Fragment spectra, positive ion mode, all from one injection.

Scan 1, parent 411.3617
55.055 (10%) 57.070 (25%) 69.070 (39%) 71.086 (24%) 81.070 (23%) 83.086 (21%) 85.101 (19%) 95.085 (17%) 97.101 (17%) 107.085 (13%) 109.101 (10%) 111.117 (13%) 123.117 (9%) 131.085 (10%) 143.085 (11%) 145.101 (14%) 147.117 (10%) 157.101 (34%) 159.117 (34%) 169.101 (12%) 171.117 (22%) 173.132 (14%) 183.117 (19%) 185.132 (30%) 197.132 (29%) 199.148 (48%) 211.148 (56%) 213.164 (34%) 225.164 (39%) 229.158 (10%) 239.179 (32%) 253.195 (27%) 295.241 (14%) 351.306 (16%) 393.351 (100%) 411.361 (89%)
Ion formula C29H47O+; adduct and structure open. Confidence 0.99. tR 8.1 min.

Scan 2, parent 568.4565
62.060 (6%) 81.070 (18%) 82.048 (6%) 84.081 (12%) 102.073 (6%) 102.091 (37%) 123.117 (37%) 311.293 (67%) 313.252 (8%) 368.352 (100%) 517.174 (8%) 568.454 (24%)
Ion formula C33H62NO6+; adduct and structure open. Confidence 0.99. tR 8.2 min.

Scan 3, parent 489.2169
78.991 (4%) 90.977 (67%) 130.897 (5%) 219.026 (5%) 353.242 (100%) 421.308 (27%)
No annotation. tR 8.6 min.

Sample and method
Source given for the study: environmental samples
MS platform: Q Exactive
Preparation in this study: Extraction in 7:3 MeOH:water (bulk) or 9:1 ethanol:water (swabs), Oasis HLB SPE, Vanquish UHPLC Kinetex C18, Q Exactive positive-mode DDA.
Study design: Environmental samples from many habitats (soil, sediment, water, plants, animals) contributed to the Earth Microbiome Project were profiled by untargeted LC-MS/MS. The design is a cross-habitat survey without a single intervention; blanks and QC mixes are included.
Sample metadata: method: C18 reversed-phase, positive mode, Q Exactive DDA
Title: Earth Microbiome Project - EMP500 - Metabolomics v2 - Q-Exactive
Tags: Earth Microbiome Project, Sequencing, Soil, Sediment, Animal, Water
